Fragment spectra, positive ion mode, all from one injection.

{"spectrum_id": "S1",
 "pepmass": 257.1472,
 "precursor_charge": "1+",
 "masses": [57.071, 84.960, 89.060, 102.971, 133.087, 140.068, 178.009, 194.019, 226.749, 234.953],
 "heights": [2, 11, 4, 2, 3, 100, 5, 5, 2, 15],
 "assignment": ["", "", "C4H9O2+", "", "", "C5H11NNaO2+", "", "", "", ""]}
Assignment: Ion formula C10H22N2NaO4+; adduct and structure open. Class: Carboxylic acids and derivatives. Elutes at 77 s.

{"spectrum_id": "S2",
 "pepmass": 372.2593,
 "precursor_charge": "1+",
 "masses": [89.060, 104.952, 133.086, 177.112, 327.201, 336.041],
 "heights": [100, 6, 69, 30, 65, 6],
 "assignment": ["C4H9O2+", "", "C6H13O3+", "C8H17O4+", "C14H31O8+ (loss of C2H7N)", ""]}
Assignment: Likely formula C16H34O8 ([M+NH4]+, ion C16H38NO8+). Class: Organooxygen compounds. Elutes at 136 s.
Possible structures for C16H34O8 [M+NH4]+ (probability): CCOCCOCCOCCOCCOCCOCCOCCO, p=0.20; something else, p=0.80

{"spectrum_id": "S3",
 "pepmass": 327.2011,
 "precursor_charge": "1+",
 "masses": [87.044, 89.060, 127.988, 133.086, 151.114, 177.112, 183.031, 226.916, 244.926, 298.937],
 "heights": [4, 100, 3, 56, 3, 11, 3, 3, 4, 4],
 "assignment": ["", "C4H9O2+ (piece *CCOCCO)", "", "C6H13O3+ (piece *CCOCCOCCO)", "", "C8H17O4+ (piece *CCOCCOCCOCCO)", "", "", "", ""]}
Assignment: [M+H]+ of C14H30O8: heptaethylene glycol, OCCOCCOCCOCCOCCOCCOCCO. Class: Organooxygen compounds. Elutes at 136 s.
Possible structures for C14H30O8 [M+H]+ (probability): heptaethylene glycol, OCCOCCOCCOCCOCCOCCOCCO, p=0.96; something else, p=0.04

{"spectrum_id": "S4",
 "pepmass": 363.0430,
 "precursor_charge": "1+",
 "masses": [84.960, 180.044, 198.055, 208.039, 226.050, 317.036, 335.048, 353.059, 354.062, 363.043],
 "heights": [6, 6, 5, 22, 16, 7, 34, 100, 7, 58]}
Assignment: Not annotated. Elutes at 140 s.

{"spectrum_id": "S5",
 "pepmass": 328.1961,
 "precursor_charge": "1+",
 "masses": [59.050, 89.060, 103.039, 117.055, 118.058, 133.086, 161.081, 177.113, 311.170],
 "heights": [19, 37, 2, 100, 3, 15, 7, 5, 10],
 "assignment": ["C3H7O+", "C4H9O2+", "", "C5H9O3+", "", "C6H13O3+", "C7H13O4+", "C8H17O4+", "C13H27O8+ (loss of NH3)"]}
Assignment: Likely formula C13H26O8 ([M+NH4]+, ion C13H30NO8+). Class: Carboxylic acids and derivatives. Elutes at 151 s.
Possible structures for C13H26O8 [M+NH4]+ (probability): COC(=O)COCCOCCOCCOCCOCCO, p=0.23; something else, p=0.77

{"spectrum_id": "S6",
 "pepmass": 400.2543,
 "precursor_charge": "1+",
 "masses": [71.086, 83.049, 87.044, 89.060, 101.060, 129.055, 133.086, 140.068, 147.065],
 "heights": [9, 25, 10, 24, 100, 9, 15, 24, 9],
 "assignment": ["C5H11+", "C5H7O+", "C4H7O2+", "C4H9O2+", "C5H9O2+", "C6H9O3+", "C6H13O3+", "", "C6H11O4+"]}
Assignment: Likely formula C17H34O9 ([M+NH4]+, ion C17H38NO9+). Elutes at 155 s.

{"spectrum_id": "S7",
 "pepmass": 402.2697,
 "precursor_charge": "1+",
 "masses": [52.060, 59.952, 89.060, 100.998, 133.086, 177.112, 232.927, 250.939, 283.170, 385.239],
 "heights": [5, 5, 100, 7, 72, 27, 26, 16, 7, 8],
 "assignment": ["", "", "C4H9O2+", "", "C6H13O3+", "C8H17O4+", "", "", "", ""]}
Assignment: Likely formula C17H36O9 ([M+NH4]+, ion C17H40NO9+). Class: Organooxygen compounds. Elutes at 165 s.
Possible structures for C17H36O9 [M+NH4]+ (probability): COCCOCCOCCOCCOCCOCCOCCOCCO, p=0.23; OCCOCCOCCOCCCOCCOCCOCCOCCO (in silico), p=0.06; OCCOCCOCCCOCCOCCOCCOCCOCCO (in silico), p=0.03; something else, p=0.68

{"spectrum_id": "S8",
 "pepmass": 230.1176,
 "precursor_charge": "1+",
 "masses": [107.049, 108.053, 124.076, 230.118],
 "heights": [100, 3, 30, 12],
 "assignment": ["C7H7O+", "", "C7H10NO+", "precursor"]}
Assignment: Ion formula C14H16NO2+; adduct and structure open. Elutes at 167 s.

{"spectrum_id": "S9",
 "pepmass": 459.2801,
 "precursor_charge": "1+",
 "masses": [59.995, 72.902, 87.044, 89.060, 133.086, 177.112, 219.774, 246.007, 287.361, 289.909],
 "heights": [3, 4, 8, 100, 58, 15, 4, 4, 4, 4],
 "assignment": ["", "", "C4H7O2+", "C4H9O2+ (piece *CCOCCO)", "C6H13O3+ (piece *CCOCCOCCO)", "C8H17O4+ (piece *CCOCCOCCOCCO)", "", "", "", ""]}
Assignment: [M+H]+ of C20H42O11: decaethylene glycol, OCCOCCOCCOCCOCCOCCOCCOCCOCCOCCO. Class: Organooxygen compounds. Elutes at 168 s.
Possible structures for C20H42O11 [M+H]+ (probability): decaethylene glycol, OCCOCCOCCOCCOCCOCCOCCOCCOCCOCCO, p=0.90; something else, p=0.10

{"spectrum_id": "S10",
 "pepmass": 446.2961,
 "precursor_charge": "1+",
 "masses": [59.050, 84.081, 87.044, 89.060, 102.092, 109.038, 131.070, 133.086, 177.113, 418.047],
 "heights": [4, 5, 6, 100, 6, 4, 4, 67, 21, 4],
 "assignment": ["", "", "C4H7O2+", "C4H9O2+", "", "", "C6H11O3+", "C6H13O3+", "C8H17O4+", ""]}
Assignment: Likely formula C19H40O10 ([M+NH4]+, ion C19H44NO10+). Class: Organooxygen compounds. Elutes at 173 s.
Possible structures for C19H40O10 [M+NH4]+ (probability): CC(O)COCCOCCOCCOCCOCCOCCOCCOCCO, p=0.27; CC(CO)OCCOCCOCCOCCOCCOCCOCCOCCO (in silico), p=0.09; nonaethylene glycol monomethyl ether, COCCOCCOCCOCCOCCOCCOCCOCCOCCO, p=0.07; OCCCOCCOCCOCCOCCOCCOCCOCCOCCO (in silico), p=0.04; something else, p=0.53

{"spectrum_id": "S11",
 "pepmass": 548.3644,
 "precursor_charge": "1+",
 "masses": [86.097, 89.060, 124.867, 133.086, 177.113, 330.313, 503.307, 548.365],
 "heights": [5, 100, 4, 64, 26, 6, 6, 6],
 "assignment": ["", "C4H9O2+", "", "C6H13O3+", "C8H17O4+", "", "C22H47O12+ (loss of C2H7N)", "precursor"]}
Assignment: Likely formula C24H50O12 ([M+NH4]+, ion C24H54NO12+). Class: Organooxygen compounds. Elutes at 174 s.
Possible structures for C24H50O12 [M+NH4]+ (probability): CCOCCOCCOCCOCCOCCOCCOCCOCCOCCOCCOCCO (in silico), p=0.13; something else, p=0.87

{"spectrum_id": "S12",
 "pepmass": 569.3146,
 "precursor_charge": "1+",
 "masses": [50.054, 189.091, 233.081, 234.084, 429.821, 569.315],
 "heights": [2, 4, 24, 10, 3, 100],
 "assignment": ["", "C12H13O2+", "C13H13O4+", "", "", "precursor"]}
Assignment: [M+Na]+ of C24H50O13: dodecaethylene glycol, OCCOCCOCCOCCOCCOCCOCCOCCOCCOCCOCCOCCO. Class: Organooxygen compounds. Another ion of the same compound would help confirm this. Elutes at 179 s.
